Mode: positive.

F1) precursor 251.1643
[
mass=77.0385, height=10000 [C6H5+]
mass=55.0542, height=7827 [C4H7+]
mass=53.0389, height=5034 [C4H5+]
mass=51.0235, height=4336 [C4H3+]
mass=79.0551, height=3198 [C6H7+]
mass=193.0766, height=2915
mass=151.0543, height=2593
mass=108.0552, height=2472
mass=65.0396, height=2443
mass=128.0619, height=2073 [C10H8+•]
mass=102.0403, height=1940
mass=169.9496, height=1759
mass=88.0254, height=1718
mass=165.0679, height=1654
mass=81.0679, height=1595
mass=95.0488, height=1588 [C6H7O+]
mass=67.0550, height=1401 [C5H7+]
mass=67.9322, height=1371
mass=52.0269, height=1232
mass=141.0688, height=1132
mass=179.0830, height=944
mass=93.0705, height=818 [C7H9+]
mass=109.0636, height=687
mass=155.0865, height=503
]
The ion is C15H23O3+. RT 5.8 min.

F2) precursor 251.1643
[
mass=69.0707, height=10000 [C5H9+]
mass=55.0547, height=9053 [C4H7+]
mass=57.0690, height=4529 [C4H9+]
mass=77.0389, height=4358 [C6H5+]
mass=152.0574, height=4231
mass=79.0540, height=4229 [C6H7+]
mass=115.0395, height=3506 [C5H7O3+]
mass=109.0652, height=3096 [C7H9O+]
mass=116.0449, height=2712
mass=115.0543, height=2703 [C9H7+]
mass=67.0543, height=2656 [C5H7+]
mass=117.0681, height=2454
mass=95.0836, height=2233
mass=81.0683, height=2120
mass=78.0424, height=2109
mass=98.9819, height=1954
mass=108.0567, height=1842 [C7H8O+•]
mass=181.0991, height=1802
mass=235.1461, height=1687
mass=153.0636, height=1661
mass=82.9559, height=1342
mass=123.0745, height=1270
mass=167.0872, height=1141
mass=179.0868, height=1000
mass=166.0721, height=948
mass=57.0520, height=932
mass=95.0695, height=564
mass=197.1035, height=476
]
The ion is C15H23O3+. RT 5.9 min.

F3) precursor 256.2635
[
mass=57.0698, height=10000 [C4H9+]
mass=55.0545, height=5996 [C4H7+]
mass=227.1420, height=5400
mass=57.0336, height=3528 [C3H5O+]
mass=67.0550, height=3115 [C5H7+]
mass=185.0967, height=2925
mass=71.0495, height=2112 [C4H7O+]
mass=75.0641, height=2041
mass=66.0320, height=1974
mass=108.0780, height=1868
mass=77.0376, height=1832
mass=117.0686, height=1564
mass=88.0746, height=1486
mass=172.0837, height=1477
mass=86.0577, height=1292
mass=213.1217, height=1292
mass=242.1624, height=1262
mass=53.0389, height=1239 [C4H5+]
mass=199.1161, height=1045
mass=85.0644, height=1036 [C5H9O+]
mass=156.0900, height=876
mass=168.0811, height=835
mass=144.0555, height=776
mass=181.0760, height=747
mass=169.0997, height=687
mass=228.1448, height=475
mass=226.1382, height=372
mass=100.0799, height=320
]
The ion is C16H34NO+. RT 5.9 min.

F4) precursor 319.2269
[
mass=105.0690, height=10000 [C8H9+]
mass=77.0383, height=9629 [C6H5+]
mass=91.0534, height=6548 [C7H7+]
mass=55.0537, height=5068 [C4H7+]
mass=115.0545, height=4905 [C9H7+]
mass=67.0540, height=4688 [C5H7+]
mass=93.0689, height=4229 [C7H9+]
mass=119.0847, height=3455 [C9H11+]
mass=107.0857, height=3347 [C8H11+]
mass=55.0163, height=2749
mass=109.0639, height=2467 [C7H9O+]
mass=110.9739, height=2458
mass=128.0616, height=2402 [C10H8+•]
mass=79.0544, height=2397 [C6H7+]
mass=92.0557, height=2340
mass=116.0597, height=2291
mass=121.0643, height=2227 [C8H9O+]
mass=69.0696, height=2114 [C5H9+]
mass=102.0202, height=1849
mass=81.0020, height=1490
mass=133.0989, height=1417
mass=82.0721, height=1381
mass=149.0963, height=1263 [C10H13O+]
mass=161.0963, height=1261 [C11H13O+]
mass=181.9890, height=1240
mass=53.0378, height=1196 [C4H5+]
mass=133.0629, height=1148
mass=135.0807, height=1114 [C9H11O+]
]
The ion is C20H31O3+. RT 5.9 min.

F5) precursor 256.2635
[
mass=57.0700, height=10000 [C4H9+]
mass=55.0540, height=8657 [C4H7+]
mass=57.0339, height=2932 [C3H5O+]
mass=227.1437, height=2551
mass=69.0704, height=2410 [C5H9+]
mass=185.0952, height=2039
mass=74.0587, height=1576
mass=55.0173, height=1561 [C3H3O+]
mass=72.0438, height=1514 [C3H6NO+]
mass=71.0482, height=1464 [C4H7O+]
mass=129.0695, height=1198
mass=143.0863, height=970
mass=67.0548, height=943 [C5H7+]
mass=214.1084, height=935
mass=53.0376, height=823 [C4H5+]
mass=102.0900, height=761
mass=119.0644, height=760
mass=169.0636, height=679
mass=181.0594, height=606
mass=88.0779, height=591
mass=79.0282, height=499
mass=159.1124, height=409
]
Likely formula C16H33NO ([M+H]+, ion C16H34NO+). RT 5.9 min.
Chance of each structure for C16H33NO [M+H]+: 0.08 Palmitamide, CCCCCCCCCCCCCCCC(N)=O; 0.92 something else

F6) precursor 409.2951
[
mass=169.1225, height=10000 [C10H17O2+]
mass=95.0847, height=3748 [C7H11+]
mass=197.1531, height=2817 [C12H21O2+]
mass=81.0696, height=2181 [C6H9+]
mass=123.1158, height=2086 [C9H15+]
mass=312.2903, height=1998
mass=69.0688, height=1957
mass=151.1111, height=1893 [C10H15O+]
mass=85.0644, height=1880 [C5H9O+]
mass=109.1015, height=1758 [C8H13+]
mass=141.0906, height=1750 [C8H13O2+]
mass=133.0996, height=1681
mass=205.1192, height=1479
mass=187.1307, height=1396
mass=170.1236, height=1394
mass=195.1378, height=1093 [C12H19O2+]
mass=68.0590, height=1067
mass=135.0797, height=1042 [C9H11O+]
mass=123.0797, height=1021 [C8H11O+]
mass=327.2287, height=1021
mass=70.0732, height=1021
mass=313.2938, height=1021
mass=317.1735, height=1020
mass=96.0882, height=1017
mass=369.1094, height=981
mass=201.1645, height=923 [C15H21+]
mass=86.0697, height=911
mass=57.0695, height=853 [C4H9+]
]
The ion is C24H41O5+. RT 6.0 min.
Chance of each structure for C24H40O5 [M+H]+: 0.17 Tasnemoxide A, CC1=C(CCC(C)(O)C=CCC2(C)CCC(C(C)C(=O)O)OO2)C(C)(C)CCC1; 0.04 Negombatoperoxide a, CC(=CCCC1(C)CCC(C(C)C(=O)O)OO1)CCC12OC1(C)CCCC2(C)C; 0.03 C=C1CCCC(C)(C)C1(O)CCC(C)=CCCC1(C)CCC(C(C)C(=O)O)OO1; 0.76 something else

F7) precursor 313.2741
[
mass=57.0696, height=10000 [C4H9+]
mass=57.0337, height=2556 [C3H5O+]
mass=81.0693, height=2189 [C6H9+]
mass=55.0548, height=1808 [C4H7+]
mass=93.0695, height=1740 [C7H9+]
mass=67.0543, height=1543 [C5H7+]
mass=131.0833, height=1357
mass=172.0864, height=1349
mass=109.1022, height=1243
mass=79.0548, height=1110 [C6H7+]
mass=187.1108, height=1049
mass=59.0491, height=972 [C3H7O+]
mass=169.1000, height=928
mass=118.0736, height=920
mass=157.0981, height=915
mass=105.0695, height=831 [C8H9+]
mass=215.0794, height=800
mass=155.0849, height=792
mass=89.0589, height=787
mass=102.0900, height=755
mass=214.1303, height=753
mass=160.9188, height=689
mass=129.0576, height=651
mass=98.9827, height=640
mass=211.1119, height=632
mass=217.1221, height=629
mass=171.1201, height=621
mass=171.0801, height=608
]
The ion is C19H37O3+. RT 6.1 min.

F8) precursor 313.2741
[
mass=57.0701, height=10000 [C4H9+]
mass=69.0694, height=3298 [C5H9+]
mass=187.1100, height=1663
mass=95.0848, height=1636 [C7H11+]
mass=57.0330, height=1543 [C3H5O+]
mass=117.0693, height=1534 [C9H9+]
mass=55.0538, height=1486 [C4H7+]
mass=211.1485, height=1400
mass=58.0733, height=1366
mass=81.0712, height=1315
mass=159.1169, height=1267 [C12H15+]
mass=129.0685, height=1051
mass=169.0992, height=850
mass=157.0660, height=786
mass=173.0883, height=755
mass=167.0857, height=724
mass=145.1005, height=711 [C11H13+]
mass=102.0903, height=704
mass=148.0825, height=681
mass=131.0854, height=679 [C10H11+]
mass=109.1001, height=581 [C8H13+]
mass=146.1040, height=527
mass=115.0541, height=508
mass=147.1170, height=500 [C11H15+]
mass=195.1180, height=499
mass=119.0842, height=493
mass=123.1168, height=477 [C9H15+]
mass=142.0759, height=456
]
The ion is C19H37O3+. RT 6.1 min.

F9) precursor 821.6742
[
mass=184.0728, height=10000 [C5H15NO4P+]
mass=821.6740, height=2386 [precursor]
mass=185.0768, height=1205
mass=637.5555, height=1025 [C36H78O6P+]
mass=638.5573, height=718
mass=764.5574, height=554
]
The ion is C45H94N2O8P+. Class: Glycerophospholipids. RT 6.2 min.

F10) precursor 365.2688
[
mass=55.0546, height=10000 [C4H7+]
mass=123.0794, height=9097
mass=69.0701, height=6768 [C5H9+]
mass=81.0693, height=6528 [C6H9+]
mass=91.0535, height=5679 [C7H7+]
mass=107.0846, height=4626 [C8H11+]
mass=149.0977, height=3154
mass=56.9635, height=3057
mass=67.0539, height=2532 [C5H7+]
mass=55.0177, height=2341 [C3H3O+]
mass=93.0643, height=2113
mass=147.0887, height=1971
mass=163.9924, height=1948
mass=82.9803, height=1880
mass=57.0339, height=1860 [C3H5O+]
mass=170.0941, height=1823
mass=92.0646, height=1810
mass=53.0374, height=1681
mass=117.0693, height=1609 [C9H9+]
mass=133.0990, height=1598
mass=122.9722, height=1580
mass=80.9741, height=1537
mass=135.0781, height=1295
mass=128.0605, height=1256
mass=109.0620, height=1128
mass=174.0840, height=1068
mass=110.9864, height=1068
mass=178.0801, height=914
]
The ion is C22H37O4+. RT 6.2 min.

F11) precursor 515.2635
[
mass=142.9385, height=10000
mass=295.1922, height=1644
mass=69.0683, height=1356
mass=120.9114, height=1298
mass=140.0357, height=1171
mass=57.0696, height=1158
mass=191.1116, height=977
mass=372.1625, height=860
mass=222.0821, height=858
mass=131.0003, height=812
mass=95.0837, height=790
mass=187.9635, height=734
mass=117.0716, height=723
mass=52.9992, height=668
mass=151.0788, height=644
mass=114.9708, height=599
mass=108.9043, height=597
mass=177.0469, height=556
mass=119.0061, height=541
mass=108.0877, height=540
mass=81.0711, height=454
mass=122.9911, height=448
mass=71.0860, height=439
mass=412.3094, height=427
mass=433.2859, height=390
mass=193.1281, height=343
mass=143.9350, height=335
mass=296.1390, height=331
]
No confident match or formula. RT 6.3 min.

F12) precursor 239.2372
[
mass=57.0700, height=10000 [C4H9+]
mass=55.0548, height=8677 [C4H7+]
mass=67.0538, height=5815 [C5H7+]
mass=65.0391, height=1777 [C5H5+]
mass=54.0415, height=1738
mass=53.0374, height=1444
mass=95.0859, height=1252 [C7H11+]
mass=227.1011, height=1152
mass=153.0679, height=1014
mass=81.0716, height=834
mass=71.0837, height=685
mass=77.0392, height=579
mass=71.9295, height=532
mass=115.0537, height=337
]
The ion is C16H31O+. RT 6.3 min.

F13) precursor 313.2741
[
mass=57.0699, height=10000 [C4H9+]
mass=55.0538, height=4456 [C4H7+]
mass=57.0323, height=2279
mass=127.0530, height=2257
mass=93.0686, height=1885
mass=91.0533, height=1876 [C7H7+]
mass=169.0992, height=1833
mass=145.1009, height=1783 [C11H13+]
mass=284.1316, height=1763
mass=128.0609, height=1509
mass=67.0552, height=1345
mass=259.1112, height=1277
mass=129.0659, height=1196
mass=153.0714, height=1169
mass=269.1173, height=1111
mass=106.0756, height=930
mass=79.0559, height=917
mass=165.0695, height=874
mass=166.0779, height=808
mass=131.0853, height=761 [C10H11+]
mass=198.0968, height=708
mass=181.1037, height=645
mass=80.0611, height=554
mass=92.0579, height=552
mass=141.0689, height=512
mass=105.0715, height=476
mass=55.0161, height=460
mass=80.9456, height=451
]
The ion is C19H37O3+. RT 6.3 min.

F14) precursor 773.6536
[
mass=184.0733, height=10000 [C5H15NO4P+]
mass=773.6508, height=1204 [precursor]
mass=185.0762, height=617
]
Level 3: SM 39:1;O2 | C44H89N2O6P | [M+H]+. Only the total of carbons and double bonds is known. RT 6.3 min.

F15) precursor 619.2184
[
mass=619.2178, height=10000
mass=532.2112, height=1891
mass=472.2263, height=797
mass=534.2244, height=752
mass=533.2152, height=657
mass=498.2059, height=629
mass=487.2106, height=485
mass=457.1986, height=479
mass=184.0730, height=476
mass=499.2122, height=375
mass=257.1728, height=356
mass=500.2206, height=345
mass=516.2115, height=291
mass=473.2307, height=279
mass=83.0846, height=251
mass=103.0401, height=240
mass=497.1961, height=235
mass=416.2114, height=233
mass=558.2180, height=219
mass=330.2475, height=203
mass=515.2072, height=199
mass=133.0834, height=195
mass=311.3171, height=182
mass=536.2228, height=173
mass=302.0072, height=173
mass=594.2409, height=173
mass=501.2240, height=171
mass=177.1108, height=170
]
No annotation. RT 6.6 min.

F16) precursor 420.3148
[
mass=126.0214, height=10000 [C2H8NO3S+]
mass=81.0692, height=1852 [C6H9+]
mass=83.0854, height=1801 [C6H11+]
mass=95.0851, height=1448 [C7H11+]
mass=123.1156, height=1373
mass=97.1000, height=1323
mass=101.0955, height=1061 [C6H13O+]
mass=57.0695, height=999 [C4H9+]
mass=128.0175, height=913
mass=71.0856, height=881 [C5H11+]
mass=112.1196, height=834
mass=69.0695, height=759 [C5H9+]
mass=89.0595, height=712
mass=137.1332, height=563 [C10H17+]
mass=184.0264, height=526
mass=151.1444, height=450
mass=133.0837, height=433
mass=73.0645, height=420 [C4H9O+]
mass=149.1319, height=386
mass=377.2806, height=361
mass=67.0524, height=356
mass=147.1169, height=352
mass=156.0316, height=351
mass=99.0811, height=350
mass=127.0249, height=341
mass=109.0994, height=335
mass=341.2671, height=326
mass=111.1163, height=315
]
Likely formula C22H45NO4S ([M+H]+, ion C22H46NO4S+). RT 6.7 min.

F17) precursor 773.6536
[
mass=184.0731, height=10000 [C5H15NO4P+]
mass=86.0965, height=3198 [C5H12N+]
mass=124.9996, height=2189 [C2H6O4P+]
mass=60.0810, height=883 [C3H10N+]
mass=185.0772, height=723
mass=87.0997, height=466
mass=104.1064, height=314
]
[M+H]+ of SM 39:1;O2, C44H89N2O6P (rule-based lipid annotation). Sum composition; the individual chains are not resolved. RT 6.7 min.

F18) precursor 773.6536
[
mass=184.0730, height=10000 [C5H15NO4P+]
mass=773.6528, height=1350 [precursor]
mass=185.0763, height=891
]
Level 3: SM 39:1;O2 | C44H89N2O6P | [M+H]+. Sum composition; the individual chains are not resolved. RT 6.7 min.

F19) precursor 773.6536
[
mass=184.0733, height=10000 [C5H15NO4P+]
mass=86.0964, height=3403 [C5H12N+]
mass=124.9996, height=1685 [C2H6O4P+]
mass=60.0812, height=1005 [C3H10N+]
mass=185.0756, height=443
]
Level 3: SM 39:1;O2 | C44H89N2O6P | [M+H]+. RT 6.7 min.

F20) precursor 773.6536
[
mass=184.0732, height=10000 [C5H15NO4P+]
mass=773.6507, height=1239 [precursor]
mass=185.0771, height=443
]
[M+H]+ of SM 39:1;O2, C44H89N2O6P. RT 6.7 min.

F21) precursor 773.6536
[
mass=184.0731, height=10000 [C5H15NO4P+]
mass=86.0965, height=2949 [C5H12N+]
mass=125.0003, height=1721 [C2H6O4P+]
mass=60.0806, height=1005 [C3H10N+]
mass=185.0762, height=955
mass=98.9832, height=323
]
Lipid: SM 39:1;O2 (C44H89N2O6P, [M+H]+). RT 6.7 min.

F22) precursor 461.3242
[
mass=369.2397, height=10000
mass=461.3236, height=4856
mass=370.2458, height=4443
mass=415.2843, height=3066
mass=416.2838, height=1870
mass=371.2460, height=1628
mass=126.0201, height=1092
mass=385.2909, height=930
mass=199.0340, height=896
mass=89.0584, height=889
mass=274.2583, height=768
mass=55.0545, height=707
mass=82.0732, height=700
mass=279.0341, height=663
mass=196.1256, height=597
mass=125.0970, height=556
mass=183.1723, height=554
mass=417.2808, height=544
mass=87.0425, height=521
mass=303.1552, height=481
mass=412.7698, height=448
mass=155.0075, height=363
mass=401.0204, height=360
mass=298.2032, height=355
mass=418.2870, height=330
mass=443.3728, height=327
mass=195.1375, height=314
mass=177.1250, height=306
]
No annotation. RT 6.9 min.

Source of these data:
Organism or sample type: Tunicata
Instrument: 6545 Q-TOF LC/MS
Preparation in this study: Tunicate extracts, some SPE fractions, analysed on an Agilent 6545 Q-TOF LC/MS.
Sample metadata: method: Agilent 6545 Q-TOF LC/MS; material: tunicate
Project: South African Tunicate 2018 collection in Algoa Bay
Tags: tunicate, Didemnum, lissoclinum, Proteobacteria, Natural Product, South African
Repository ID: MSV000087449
